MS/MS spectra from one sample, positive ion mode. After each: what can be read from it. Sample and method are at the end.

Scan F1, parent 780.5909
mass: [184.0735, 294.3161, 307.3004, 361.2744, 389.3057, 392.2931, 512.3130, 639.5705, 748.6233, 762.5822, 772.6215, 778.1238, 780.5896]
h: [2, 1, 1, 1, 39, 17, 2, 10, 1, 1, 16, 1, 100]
label: ["C5H15NO4P+", null, null, null, "C25H41O3+", null, "C27H47NO6P+", "C43H75O3+", null, null, null, null, "precursor"]
-> Ion formula C45H83NO7P+; adduct and structure open. Likely class: Glycerophospholipids. Observed at 462 s.

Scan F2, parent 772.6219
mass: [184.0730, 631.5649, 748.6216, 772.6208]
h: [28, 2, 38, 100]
label: ["C5H15NO4P+", "C41H75O4+", null, "precursor"]
-> [M+H]+ of PC O-36:2, C44H86NO7P (rule-based lipid annotation). Observed at 461 s.

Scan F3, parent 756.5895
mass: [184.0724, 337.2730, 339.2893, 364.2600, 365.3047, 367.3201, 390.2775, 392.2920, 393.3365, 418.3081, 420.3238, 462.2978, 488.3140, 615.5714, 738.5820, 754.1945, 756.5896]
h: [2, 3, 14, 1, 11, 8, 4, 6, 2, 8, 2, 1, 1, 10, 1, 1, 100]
label: ["C5H15NO4P+", "C21H37O3+", "C21H39O3+", "C18H39NO4P+", "C23H41O3+", "C23H43O3+", null, null, "C25H45O3+", "C22H45NO4P+", "C22H47NO4P+", "C23H45NO6P+", null, "C41H75O3+", "C43H81NO6P+ loss of H2O", null, "precursor"]
-> Ion formula C43H83NO7P+; adduct and structure open. Likely class: Glycerophospholipids. Observed at 466 s.

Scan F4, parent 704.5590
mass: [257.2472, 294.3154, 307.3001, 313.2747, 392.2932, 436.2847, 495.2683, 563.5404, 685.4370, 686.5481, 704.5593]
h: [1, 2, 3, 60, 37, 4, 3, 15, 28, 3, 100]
label: [null, "C20H40N+", "C21H39O+", "C19H37O3+", "C20H43NO4P+", "C21H43NO6P+", null, "C37H71O3+", null, "C39H77NO6P+ loss of H2O", "precursor"]
-> Likely formula C39H78NO7P ([M+H]+, ion C39H79NO7P+). Likely class: Glycerophospholipids. Observed at 456 s.

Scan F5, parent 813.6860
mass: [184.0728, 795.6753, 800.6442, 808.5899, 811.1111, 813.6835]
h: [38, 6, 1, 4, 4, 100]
label: ["C5H15NO4P+", "C47H92N2O5P+ loss of H2O", null, null, null, "precursor"]
-> SM 42:2;O2, C47H93N2O6P, [M+H]+; sphingomyelin by its class-specific fragments. Observed at 464 s.

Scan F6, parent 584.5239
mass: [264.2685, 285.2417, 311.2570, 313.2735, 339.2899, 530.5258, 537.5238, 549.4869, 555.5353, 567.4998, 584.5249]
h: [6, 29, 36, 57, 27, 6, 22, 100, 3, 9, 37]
label: ["C18H34N+", "C17H33O3+", "C19H35O3+", "C19H37O3+", "C21H39O3+", null, null, "C35H65O4+ loss of H2O + NH3", null, "C35H67O5+ loss of NH3", "precursor"]
-> DG 32:1, C35H66O5, [M+NH4]+; diacylglycerol by its class-specific fragments. Observed at 445 s.

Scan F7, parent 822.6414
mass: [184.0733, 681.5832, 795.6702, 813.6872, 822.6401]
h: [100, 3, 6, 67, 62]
label: ["C5H15NO4P+", null, null, null, "precursor"]
-> Level 3: PC O-40:5 | C48H88NO7P | [M+H]+. Observed at 464 s.

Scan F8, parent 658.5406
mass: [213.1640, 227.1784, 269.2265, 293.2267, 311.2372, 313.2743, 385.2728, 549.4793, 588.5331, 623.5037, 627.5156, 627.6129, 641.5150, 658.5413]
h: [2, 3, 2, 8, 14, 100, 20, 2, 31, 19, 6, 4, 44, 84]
label: [null, null, null, "C22H29+", "C22H31O+", "C19H37O3+", "C25H37O3+", null, "C38H70NO3+ loss of C3H2O2", "C41H67O4+ loss of H2O + NH3", null, null, "C41H69O5+ loss of NH3", "precursor"]
-> Ion formula C41H72NO5+; adduct and structure open. Likely class: Glycerolipids. Observed at 446 s.

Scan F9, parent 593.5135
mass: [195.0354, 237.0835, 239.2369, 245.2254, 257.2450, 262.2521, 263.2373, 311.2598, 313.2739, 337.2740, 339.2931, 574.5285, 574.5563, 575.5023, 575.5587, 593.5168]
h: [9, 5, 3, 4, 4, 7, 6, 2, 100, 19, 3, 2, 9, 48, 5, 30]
label: [null, null, null, null, null, null, "C18H31O+", null, "C19H37O3+", "C21H37O3+", null, null, null, "C37H67O4+ loss of H2O", null, "precursor"]
-> Likely formula C37H68O5 ([M+H]+, ion C37H69O5+). Likely class: Glycerolipids. Observed at 455 s.

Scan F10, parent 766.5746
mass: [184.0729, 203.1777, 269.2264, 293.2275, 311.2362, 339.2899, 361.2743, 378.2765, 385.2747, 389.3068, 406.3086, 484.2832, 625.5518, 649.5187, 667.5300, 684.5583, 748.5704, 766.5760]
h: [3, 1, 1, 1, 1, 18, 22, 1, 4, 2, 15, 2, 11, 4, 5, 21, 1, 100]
label: ["C5H15NO4P+", null, null, "C22H29+", null, "C21H39O3+", "C23H37O3+", null, "C25H37O3+", null, null, "C25H43NO6P+", "C42H73O3+", null, null, null, null, "precursor"]
-> Ion formula C44H81NO7P+; adduct and structure open. Likely class: Glycerophospholipids. Observed at 449 s.

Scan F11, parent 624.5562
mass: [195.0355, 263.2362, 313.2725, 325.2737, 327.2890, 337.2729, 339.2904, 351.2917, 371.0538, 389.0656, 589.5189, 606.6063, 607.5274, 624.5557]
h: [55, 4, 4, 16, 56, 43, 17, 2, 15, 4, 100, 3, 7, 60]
label: [null, null, null, "C20H37O3+", "C20H39O3+", "C21H37O3+", "C21H39O3+", null, null, null, "C38H69O4+ loss of H2O + NH3", null, "C38H71O5+ loss of NH3", "precursor"]
-> [M+NH4]+ of DG 35:2, C38H70O5 (rule-based lipid annotation). Observed at 468 s.

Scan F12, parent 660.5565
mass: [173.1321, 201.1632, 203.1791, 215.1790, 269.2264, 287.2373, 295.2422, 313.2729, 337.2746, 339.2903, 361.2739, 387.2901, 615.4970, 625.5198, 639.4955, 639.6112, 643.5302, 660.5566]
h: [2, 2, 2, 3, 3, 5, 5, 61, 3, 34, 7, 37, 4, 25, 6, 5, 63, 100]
label: [null, null, null, "C16H23+", "C20H29+", "C20H31O+", "C22H31+", "C19H37O3+", "C21H37O3+", "C21H39O3+", "C23H37O3+", "C25H39O3+", "C39H67O5+ loss of C2H7N", "C41H69O4+ loss of H2O + NH3", null, null, "C41H71O5+ loss of NH3", "precursor"]
-> [M+NH4]+ of DG 38:5, C41H70O5 (rule-based lipid annotation). Observed at 453 s.

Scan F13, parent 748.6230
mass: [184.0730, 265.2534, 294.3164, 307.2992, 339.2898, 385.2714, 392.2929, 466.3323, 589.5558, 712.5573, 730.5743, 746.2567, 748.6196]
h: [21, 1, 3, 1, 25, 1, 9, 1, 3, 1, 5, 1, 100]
label: ["C5H15NO4P+", null, "C20H40N+", "C21H39O+", "C21H39O3+", null, null, null, "C39H73O3+", null, null, null, "precursor"]
-> Level 3: PC O-34:0 | C42H86NO7P | [M+H]+. Observed at 461 s.

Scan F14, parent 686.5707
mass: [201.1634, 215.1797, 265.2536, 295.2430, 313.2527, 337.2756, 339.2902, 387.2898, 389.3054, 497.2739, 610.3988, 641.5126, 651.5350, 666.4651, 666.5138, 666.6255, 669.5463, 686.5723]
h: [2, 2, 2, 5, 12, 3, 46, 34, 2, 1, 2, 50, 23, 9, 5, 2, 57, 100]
label: [null, null, null, "C22H31+", "C22H33O+", null, "C21H39O3+", "C25H39O3+", null, null, null, "C41H69O5+ loss of C2H7N", "C43H71O4+ loss of H2O + NH3", null, null, null, "C43H73O5+ loss of NH3", "precursor"]
-> Level 3: DG 18:1_22:5 | C43H72O5 | [M+NH4]+. Observed at 459 s.

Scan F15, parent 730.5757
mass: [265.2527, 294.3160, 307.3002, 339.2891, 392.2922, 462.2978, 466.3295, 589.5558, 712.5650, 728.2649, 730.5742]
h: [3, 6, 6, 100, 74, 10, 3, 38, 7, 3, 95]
label: [null, "C20H40N+", "C21H39O+", "C21H39O3+", null, "C23H45NO6P+", null, "C39H73O3+", "C41H79NO6P+ loss of H2O", null, "precursor"]
-> Ion formula C41H81NO7P+; adduct and structure open. Likely class: Glycerophospholipids. Observed at 461 s.

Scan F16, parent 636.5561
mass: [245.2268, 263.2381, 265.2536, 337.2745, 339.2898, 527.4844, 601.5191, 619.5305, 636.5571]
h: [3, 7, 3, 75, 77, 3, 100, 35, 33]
label: [null, "C18H31O+", null, "C21H37O3+", "C21H39O3+", null, "C39H69O4+ loss of H2O + NH3", "C39H71O5+ loss of NH3", null]
-> diacylglycerol; DG 18:1_18:2; C39H70O5; [M+NH4]+. Observed at 458 s.

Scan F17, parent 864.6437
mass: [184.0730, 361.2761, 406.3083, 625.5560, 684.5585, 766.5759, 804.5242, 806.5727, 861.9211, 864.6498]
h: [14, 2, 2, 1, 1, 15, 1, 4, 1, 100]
label: ["C5H15NO4P+", null, null, "C42H73O3+", null, "C44H81NO7P+ loss of C6H10O", null, "C46H81NO8P+ loss of C4H10", null, "precursor"]
-> phosphatidylcholine; PC 42:5; C50H90NO8P; [M+H]+. Observed at 449 s.

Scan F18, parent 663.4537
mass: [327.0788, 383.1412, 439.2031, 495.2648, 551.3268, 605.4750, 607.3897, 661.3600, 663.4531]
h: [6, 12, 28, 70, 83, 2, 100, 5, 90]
label: [null, "C22H24O4P+", "C26H32O4P+", "C30H40O4P+", "C34H48O4P+", null, "C38H56O4P+ loss of C4H8", null, "precursor"]
-> C42H63O4P, seen as [M+H]+. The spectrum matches Tris(2,4-di-tert-butylphenyl)phosphate, CC(C)(C)c1ccc(OP(=O)(Oc2ccc(C(C)(C)C)cc2C(C)(C)C)Oc2ccc(C(C)(C)C)cc2C(C)(C)C)c(C(C)(C)C)c1 (MSI level 2). Class: Organic acids and derivatives > Organic phosphoric acids and derivatives. Observed at 456 s.

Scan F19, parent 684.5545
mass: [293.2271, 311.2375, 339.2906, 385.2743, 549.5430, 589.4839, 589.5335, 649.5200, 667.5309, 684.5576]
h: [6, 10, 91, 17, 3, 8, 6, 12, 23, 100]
label: ["C22H29+", "C22H31O+", "C21H39O3+", "C25H37O3+", null, "C37H65O5+ loss of C6H9N", "C42H69O+ loss of CH5NO4", "C43H69O4+ loss of H2O + NH3", "C43H71O5+ loss of NH3", "precursor"]
-> Level 3: DG 18:1_22:6 | C43H70O5 | [M+NH4]+. Observed at 449 s.

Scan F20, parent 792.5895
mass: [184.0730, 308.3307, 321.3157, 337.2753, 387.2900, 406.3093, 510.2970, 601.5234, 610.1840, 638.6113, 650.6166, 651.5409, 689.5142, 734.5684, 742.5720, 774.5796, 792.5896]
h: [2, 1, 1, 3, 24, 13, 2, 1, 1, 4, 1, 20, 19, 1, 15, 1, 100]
label: ["C5H15NO4P+", null, null, "C21H37O3+", "C25H39O3+", null, "C27H45NO6P+", null, null, null, null, null, "C41H72NO5P+•", null, "C42H81NO7P+ loss of C4H2", null, "precursor"]
-> Ion formula C46H83NO7P+; adduct and structure open. Likely class: Glycerophospholipids. Observed at 451 s.

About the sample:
Organism or sample type: Rattus norvegicus
Preparation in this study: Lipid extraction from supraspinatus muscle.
This injection: setting: right shoulder; time: 0 days after surgery; health: rotator cuff tear; material: supraspinatus muscle
Dataset: Metabolomics Workbench ST000666 - GNPS - Rat Rotator Cuff Lipidomics
Keywords: Metabolomics Workbench, ST000666, MS analysis
